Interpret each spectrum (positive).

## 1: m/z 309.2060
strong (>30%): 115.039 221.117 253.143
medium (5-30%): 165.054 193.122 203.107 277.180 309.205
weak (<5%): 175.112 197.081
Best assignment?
Likely formula C18H28O4 ([M+H]+, ion C18H29O4+). Retention 677 s.
Annotated peaks: m/z 115.039 C5H7O3+; m/z 165.054 C9H9O3+; m/z 175.112 C12H15O+; m/z 193.122 C12H17O2+; m/z 197.081 C10H13O4+; m/z 221.117 C13H17O3+ (loss of C5H12O); m/z 253.143 C14H21O4+ (loss of C4H8); m/z 277.180 C17H25O3+ (loss of CH4O); m/z 309.205 precursor

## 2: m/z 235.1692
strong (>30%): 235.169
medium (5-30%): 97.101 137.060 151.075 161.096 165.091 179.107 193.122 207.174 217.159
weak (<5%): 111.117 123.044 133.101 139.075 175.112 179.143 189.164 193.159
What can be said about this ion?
The ion is C15H23O2+. Retention 692 s.
Annotated peaks: m/z 97.101 C7H13+; m/z 111.117 C8H15+; m/z 123.044 C7H7O2+; m/z 133.101 C10H13+; m/z 137.060 C8H9O2+ (loss of C7H14); m/z 139.075 C8H11O2+ (loss of C7H12); m/z 151.075 C9H11O2+ (loss of C6H12); m/z 161.096 C11H13O+ (loss of C4H10O); m/z 165.091 C10H13O2+ (loss of C5H10); m/z 175.112 C12H15O+ (loss of C3H8O); m/z 179.107 C11H15O2+ (loss of C4H8); m/z 179.143 C12H19O+ (loss of C3H4O); m/z 189.164 C14H21+ (loss of CH2O2); m/z 193.122 C12H17O2+ (loss of C3H6); m/z 193.159 C13H21O+ (loss of C2H2O); m/z 207.174 C14H23O+ (loss of CO); m/z 217.159 C15H21O+ (loss of H2O); m/z 235.169 precursor

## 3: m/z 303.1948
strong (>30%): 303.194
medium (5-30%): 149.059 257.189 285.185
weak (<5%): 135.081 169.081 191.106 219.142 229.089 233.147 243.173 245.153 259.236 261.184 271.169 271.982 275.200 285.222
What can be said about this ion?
The ion is C19H27O3+. Retention 662 s.
Annotated peaks: m/z 149.059 C9H9O2+; m/z 191.106 C12H15O2+; m/z 243.173 C17H23O+ (loss of C2H4O2); m/z 245.153 C16H21O2+ (loss of C3H6O); m/z 257.189 C18H25O+ (loss of CH2O2); m/z 261.184 C17H25O2+ (loss of C2H2O); m/z 271.169 C18H23O2+ (loss of CH4O); m/z 275.200 C18H27O2+ (loss of CO); m/z 285.185 C19H25O2+ (loss of H2O); m/z 303.194 precursor

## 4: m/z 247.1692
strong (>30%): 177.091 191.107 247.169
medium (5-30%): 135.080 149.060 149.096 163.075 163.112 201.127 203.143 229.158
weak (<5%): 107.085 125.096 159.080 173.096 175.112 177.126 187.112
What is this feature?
The ion is C16H23O2+. Retention 707 s.
Annotated peaks: m/z 107.085 C8H11+; m/z 125.096 C8H13O+; m/z 135.080 C9H11O+; m/z 149.060 C9H9O2+ (loss of C7H14); m/z 149.096 C10H13O+ (loss of C6H10O); m/z 159.080 C11H11O+ (loss of C5H12O); m/z 163.075 C10H11O2+ (loss of C6H12); m/z 163.112 C11H15O+ (loss of C5H8O); m/z 173.096 C12H13O+ (loss of C4H10O); m/z 175.112 C12H15O+ (loss of C4H8O); m/z 177.091 C11H13O2+ (loss of C5H10); m/z 187.112 C13H15O+ (loss of C3H8O); m/z 191.107 C12H15O2+ (loss of C4H8); m/z 201.127 C14H17O+ (loss of C2H6O); m/z 203.143 C14H19O+ (loss of C2H4O); m/z 229.158 C16H21O+ (loss of H2O); m/z 247.169 precursor

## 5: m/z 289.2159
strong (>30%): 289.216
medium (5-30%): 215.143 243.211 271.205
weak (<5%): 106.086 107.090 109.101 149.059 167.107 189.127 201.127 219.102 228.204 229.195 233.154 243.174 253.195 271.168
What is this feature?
The ion is C19H29O2+. Retention 741 s.
Annotated peaks: m/z 109.101 C8H13+; m/z 149.059 C9H9O2+; m/z 167.107 C10H15O2+; m/z 189.127 C13H17O+; m/z 201.127 C14H17O+ (loss of C5H12O); m/z 215.143 C15H19O+ (loss of C4H10O); m/z 229.195 C17H25+ (loss of C2H4O2); m/z 233.154 C15H21O2+ (loss of C4H8); m/z 243.174 C17H23O+ (loss of C2H6O); m/z 243.211 C18H27+ (loss of CH2O2); m/z 253.195 C19H25+ (loss of 2 H2O); m/z 271.205 C19H27O+ (loss of H2O); m/z 289.216 precursor

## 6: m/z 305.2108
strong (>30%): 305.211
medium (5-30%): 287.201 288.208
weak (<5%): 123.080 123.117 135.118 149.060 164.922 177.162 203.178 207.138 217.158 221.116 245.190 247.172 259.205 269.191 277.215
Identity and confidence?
The ion is C19H29O3+. Retention 713 s.
Annotated peaks: m/z 123.080 C8H11O+; m/z 123.117 C9H15+; m/z 149.060 C9H9O2+; m/z 207.138 C13H19O2+ (loss of C6H10O); m/z 217.158 C15H21O+ (loss of C4H8O2); m/z 221.116 C13H17O3+ (loss of C6H12); m/z 245.190 C17H25O+ (loss of C2H4O2); m/z 259.205 C18H27O+ (loss of CH2O2); m/z 269.191 C19H25O+ (loss of 2 H2O); m/z 277.215 C18H29O2+ (loss of CO); m/z 287.201 C19H27O2+ (loss of H2O); m/z 288.208 C19H28O2+•; m/z 305.211 precursor

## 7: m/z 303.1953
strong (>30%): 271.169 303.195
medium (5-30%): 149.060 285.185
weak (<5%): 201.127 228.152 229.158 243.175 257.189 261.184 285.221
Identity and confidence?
The ion is C19H27O3+. Retention 724 s.
Annotated peaks: m/z 149.060 C9H9O2+; m/z 201.127 C14H17O+; m/z 229.158 C16H21O+ (loss of C3H6O2); m/z 243.175 C17H23O+ (loss of C2H4O2); m/z 257.189 C18H25O+ (loss of CH2O2); m/z 261.184 C17H25O2+ (loss of C2H2O); m/z 271.169 C18H23O2+ (loss of CH4O); m/z 285.185 C19H25O2+ (loss of H2O); m/z 303.195 precursor

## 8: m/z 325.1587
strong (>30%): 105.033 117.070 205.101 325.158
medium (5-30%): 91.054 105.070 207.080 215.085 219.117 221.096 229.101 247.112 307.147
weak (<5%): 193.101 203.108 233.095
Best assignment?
The ion is C24H21O+. Retention 714 s.
Annotated peaks: m/z 91.054 C7H7+; m/z 105.033 C7H5O+; m/z 105.070 C8H9+; m/z 117.070 C9H9+; m/z 193.101 C15H13+; m/z 205.101 C16H13+; m/z 207.080 C15H11O+; m/z 215.085 C17H11+; m/z 219.117 C17H15+; m/z 221.096 C16H13O+; m/z 229.101 C18H13+ (loss of C6H8O); m/z 233.095 C17H13O+ (loss of C7H8); m/z 247.112 C18H15O+ (loss of C6H6); m/z 307.147 C24H19+ (loss of H2O); m/z 325.158 precursor

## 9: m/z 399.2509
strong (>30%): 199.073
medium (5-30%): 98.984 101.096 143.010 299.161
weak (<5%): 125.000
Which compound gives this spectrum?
[M+H]+ of C18H39O7P. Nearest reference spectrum Tri(butoxyethyl)phosphate, CCCCOCCOP(=O)(OCCOCCCC)OCCOCCCC; the fit is partial, so an isomer is as likely. Belongs to Organic phosphoric acids and derivatives. Retention 731 s.
Annotated peaks: m/z 125.000 C2H6O4P+; m/z 143.010 C2H8O5P+; m/z 199.073 C6H16O5P+; m/z 299.161 C12H28O6P+

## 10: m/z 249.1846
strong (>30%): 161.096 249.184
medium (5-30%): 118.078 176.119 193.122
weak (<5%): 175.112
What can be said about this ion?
The ion is C16H25O2+. Retention 742 s.
Annotated peaks: m/z 118.078 C9H10+•; m/z 161.096 C11H13O+ (loss of C5H12O); m/z 175.112 C12H15O+ (loss of C4H10O); m/z 176.119 C12H16O+•; m/z 193.122 C12H17O2+ (loss of C4H8); m/z 249.184 precursor

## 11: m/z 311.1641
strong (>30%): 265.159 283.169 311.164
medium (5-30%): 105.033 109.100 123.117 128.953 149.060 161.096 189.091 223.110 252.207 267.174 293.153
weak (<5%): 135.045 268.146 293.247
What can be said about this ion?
The ion is C20H23O3+. Retention 653 s.
Annotated peaks: m/z 105.033 C7H5O+; m/z 109.100 C8H13+; m/z 123.117 C9H15+; m/z 135.045 C8H7O2+; m/z 149.060 C9H9O2+; m/z 161.096 C11H13O+; m/z 189.091 C12H13O2+; m/z 265.159 C19H21O+ (loss of CH2O2); m/z 267.174 C19H23O+ (loss of CO2); m/z 283.169 C19H23O2+ (loss of CO); m/z 293.153 C20H21O2+ (loss of H2O); m/z 311.164 precursor

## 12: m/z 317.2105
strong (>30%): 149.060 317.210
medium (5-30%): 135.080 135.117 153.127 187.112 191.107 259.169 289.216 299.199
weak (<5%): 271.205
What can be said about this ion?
The ion is C20H29O3+. Retention 685 s.
Annotated peaks: m/z 135.080 C9H11O+; m/z 135.117 C10H15+; m/z 149.060 C9H9O2+; m/z 153.127 C10H17O+; m/z 187.112 C13H15O+; m/z 191.107 C12H15O2+; m/z 259.169 C17H23O2+ (loss of C3H6O); m/z 271.205 C19H27O+ (loss of CH2O2); m/z 289.216 C19H29O2+ (loss of CO); m/z 317.210 precursor

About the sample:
Source: Homo sapiens
MS platform: LTQ Orbitrap Velos
Study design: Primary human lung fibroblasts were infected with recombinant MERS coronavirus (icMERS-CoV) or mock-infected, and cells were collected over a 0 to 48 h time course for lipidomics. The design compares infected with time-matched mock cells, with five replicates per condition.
Material: primary lung fibroblasts
Time: 12 h
Method: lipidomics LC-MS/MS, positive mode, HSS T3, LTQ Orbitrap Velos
Treatment: icMERS-CoV infection
Title: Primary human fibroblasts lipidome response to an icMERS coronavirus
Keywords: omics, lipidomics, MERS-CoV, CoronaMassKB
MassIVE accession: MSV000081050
